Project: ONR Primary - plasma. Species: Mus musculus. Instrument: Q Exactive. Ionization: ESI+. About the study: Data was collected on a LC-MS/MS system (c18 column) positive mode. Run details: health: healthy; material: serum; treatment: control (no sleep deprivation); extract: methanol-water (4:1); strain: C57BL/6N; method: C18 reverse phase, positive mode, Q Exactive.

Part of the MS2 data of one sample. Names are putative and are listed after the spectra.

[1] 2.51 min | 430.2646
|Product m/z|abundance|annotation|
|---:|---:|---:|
|70.065|6||
|72.081|24||
|84.045|13||
|84.081|13||
|86.096|34||
|87.044|26|C4H7O2+|
|89.060|63|C4H9O2+|
|103.039|100|C4H7O3+|
|103.075|4||
|110.071|18||
|126.055|11||
|129.102|19||
|131.070|11|C6H11O3+|
|133.086|51|C6H13O3+|
|136.077|3||
|147.065|7|C6H11O4+|
|175.096|5|C8H15O4+|
|177.112|21|C8H17O4+|
|191.091|6|C8H15O5+|
|207.121|4||
|235.116|5||
|339.200|4||
|385.206|35|C16H33O10+ (loss of C2H7N)|
|430.262|11|precursor|
[2] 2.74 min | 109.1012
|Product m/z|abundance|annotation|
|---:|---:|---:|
|55.055|6|C4H7+ (loss of C4H6)|
|67.055|100|C5H7+ (loss of C3H6)|
|69.070|3||
|77.999|20||
|79.054|5|C6H7+ (loss of C2H6)|
|81.070|34|C6H9+ (loss of C2H4)|
|86.006|7||
|87.004|78||
|94.012|6||
|96.009|4||
|107.085|5||
|109.101|97|precursor|
[3] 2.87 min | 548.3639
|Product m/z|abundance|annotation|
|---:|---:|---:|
|72.081|19||
|74.036|4||
|86.096|7||
|87.044|9|C4H7O2+|
|89.060|100|C4H9O2+|
|95.972|5||
|131.070|5|C6H11O3+|
|133.086|81|C6H13O3+|
|138.058|4||
|177.112|17|C8H17O4+|
|188.102|4||
|393.349|4||
|503.305|6|C22H47O12+ (loss of C2H7N)|
[4] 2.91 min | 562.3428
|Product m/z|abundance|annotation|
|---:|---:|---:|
|52.909|5||
|83.049|9|C5H7O+|
|87.044|31|C4H7O2+|
|89.060|100|C4H9O2+|
|103.039|67|C4H7O3+|
|111.044|10|C6H7O2+|
|120.081|15||
|131.070|12|C6H11O3+|
|133.086|65|C6H13O3+|
|177.113|10|C8H17O4+|
|229.823|7||
[5] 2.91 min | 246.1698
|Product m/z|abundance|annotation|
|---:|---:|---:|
|51.976|5||
|69.083|5||
|70.065|22|C4H8N+|
|74.957|5||
|77.074|5||
|77.964|5||
|109.102|8|C8H13+|
|120.081|10|C8H10N+|
|124.087|7||
|154.123|12|C9H16NO+ (loss of C3H8O3)|
|159.092|24||
|162.986|6||
|182.956|21||
|186.149|100|C10H20NO2+ (loss of C2H4O2)|
|188.071|28||
|246.170|28|precursor|
[6] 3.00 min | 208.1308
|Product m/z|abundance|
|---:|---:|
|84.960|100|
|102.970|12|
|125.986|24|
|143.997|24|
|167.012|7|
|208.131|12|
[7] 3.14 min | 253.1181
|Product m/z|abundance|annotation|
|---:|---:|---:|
|161.071|8|C9H9N2O+ (loss of C3H8O3)|
|172.040|8|C10H6NO2+ (loss of C2H11NO2)|
|189.066|100|C10H9N2O2+ (loss of C2H8O2)|
|204.066|20|C11H10NO3+ (loss of CH7NO)|
|221.128|3||
|229.928|3||
|236.092|15|C12H14NO4+ (loss of NH3)|
[8] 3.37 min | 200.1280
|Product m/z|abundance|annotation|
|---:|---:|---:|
|55.935|12||
|70.958|5||
|72.081|7|C4H10N+|
|72.937|5||
|74.097|35|C4H12N+|
|76.928|5||
|81.070|3||
|88.969|11||
|95.086|15|C7H11+|
|96.081|13|C6H10N+|
|100.076|13|C5H10NO+|
|101.060|5|C5H9O2+ (loss of C5H9NO)|
|107.950|6||
|112.112|42|C7H14N+ (loss of C3H4O3)|
|117.960|13||
|123.081|8|C8H11O+ (loss of C2H7NO2)|
|125.961|8||
|128.951|50||
|135.945|20||
|136.112|8|C9H14N+ (loss of CH2O2 + H2O)|
|146.961|23||
|151.076|7|C9H11O2+ (loss of CH7NO)|
|153.957|12||
|154.123|100|C9H16NO+ (loss of CH2O2)|
|155.975|16||
|158.118|24|C8H16NO2+ (loss of C2H2O)|
|158.961|19||
|169.977|8||
|176.980|6||
|177.956|16||
|200.128|46|precursor|
[9] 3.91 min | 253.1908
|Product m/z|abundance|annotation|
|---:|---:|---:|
|70.065|100|C4H8N+|
|81.070|3||
|95.085|5|C7H11+|
|116.070|72|C5H10NO2+|
|123.116|3||
|138.128|88|C9H16N+|
|190.159|16|C13H20N+ (loss of CH5NO2)|
|193.122|4|C12H17O2+ (loss of C2H8N2)|
|218.155|6|C14H20NO+ (loss of H2O + NH3)|
|235.133|15||
|236.165|4||
|253.193|48|precursor|
[10] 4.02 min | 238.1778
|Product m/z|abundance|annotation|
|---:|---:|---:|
|74.931|2||
|79.054|4|C6H7+|
|81.070|5|C6H9+|
|89.060|5||
|93.070|4|C7H9+|
|95.086|3|C7H11+|
|99.044|2|C5H7O2+|
|107.086|3|C8H11+|
|121.102|2|C9H13+|
|123.081|4|C8H11O+|
|123.117|3|C9H15+|
|133.969|3||
|138.049|10||
|138.981|2||
|139.075|2||
|142.122|23|C8H16NO+ (loss of C4H9NaO)|
|143.126|3||
|161.096|3||
|200.252|2||
|214.915|2||
|215.009|5||
|219.194|3||
|238.177|100|precursor|
[11] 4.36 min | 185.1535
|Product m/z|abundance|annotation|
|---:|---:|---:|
|55.055|5|C4H7+|
|57.070|3|C4H9+|
|67.055|64|C5H7+|
|69.070|15|C5H9+|
|71.049|28|C4H7O+|
|79.054|6|C6H7+|
|81.070|27|C6H9+|
|83.086|14|C6H11+|
|84.960|27||
|85.065|27|C5H9O+|
|93.070|34|C7H9+ (loss of C4H12O2)|
|95.085|8|C7H11+ (loss of C4H10O2)|
|97.101|9|C7H13+ (loss of C4H8O2)|
|99.080|3|C6H11O+ (loss of C5H10O)|
|102.970|4||
|107.085|37|C8H11+ (loss of C3H10O2)|
|109.101|100|C8H13+ (loss of C3H8O2)|
|110.104|5||
|111.080|5|C7H11O+ (loss of C4H10O)|
|121.101|20|C9H13+ (loss of C2H8O2)|
|123.117|11|C9H15+ (loss of C2H6O2)|
|125.986|4||
|143.997|3||
|149.132|38|C11H17+ (loss of 2 H2O)|
|167.143|5|C11H19O+ (loss of H2O)|
|185.153|52|precursor|
[12] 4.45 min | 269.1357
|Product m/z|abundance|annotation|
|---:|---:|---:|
|55.018|4|C3H3O+|
|55.055|5|C4H7+|
|57.070|13|C4H9+|
|67.055|11|C5H7+|
|68.957|4||
|69.070|13|C5H9+|
|71.050|6|C4H7O+|
|71.086|7|C5H11+|
|79.054|7|C6H7+|
|81.070|9|C6H9+|
|83.086|8|C6H11+|
|85.101|7|C6H13+|
|91.054|6|C7H7+|
|93.065|6||
|93.070|9|C7H9+|
|93.871|5||
|95.085|22|C7H11+|
|99.080|10|C6H11O+|
|101.023|6|C4H5O3+|
|107.086|6|C8H11+|
|109.101|11|C8H13+|
|113.096|11|C7H13O+|
|121.101|11|C9H13+|
|123.116|6|C9H15+|
|146.900|5||
|168.101|9||
|169.158|6||
|228.233|11||
|232.200|6||
|251.164|7||
|269.136|100|precursor|

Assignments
1 (430.2646): Composition C18H40NO10+; not identified further.
2 (109.1012): Composition C8H13+; not identified further. Possibly formed in the source.
3 (548.3639): Ion C24H54NO12+, likely [M+NH4]+ of C24H50O12; structure open. Likely class: Organooxygen compounds.
Chance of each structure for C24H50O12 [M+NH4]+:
  CCOCCOCCOCCOCCOCCOCCOCCOCCOCCOCCOCCO (in silico): 0.13
  something else: 0.87
4 (562.3428): Ion C24H52NO13+, likely [M+NH4]+ of C24H48O13; structure open. Likely class: Carboxylic acids and derivatives.
Chance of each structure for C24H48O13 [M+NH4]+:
  CCOC(=O)COCCOCCOCCOCCOCCOCCOCCOCCOCCOCCO (in silico): 0.19
  COC(=O)CCOCCOCCOCCOCCOCCOCCOCCOCCOCCOCCO: 0.03
  something else: 0.78
5 (246.1698): Composition C12H24NO4+; not identified further.
6 (208.1308): Unknown.
7 (253.1181): Composition C12H17N2O4+; not identified further.
8 (200.1280): Ion C10H18NO3+, likely [M+H]+ of C10H17NO3; structure open. Likely class: Carboxylic acids and derivatives.
9 (253.1908): Tentative composition C14H25N2O2+. Likely class: Carboxylic acids and derivatives.
10 (238.1778): Composition C12H25NNaO2+; not identified further. This ion alone may not settle the call.
11 (185.1535): Level 3: related to the [M+H-H2O]+ ion of 3-hydroxy-4-decenoic acid, CCCCCC=CC(O)CC(=O)O, with +CH4 (+16.0313 Da). Ion formula C11H21O2+. The link is tentative.
12 (269.1357): Composition C12H22NaO5+; not identified further. This ion alone may not settle the call.
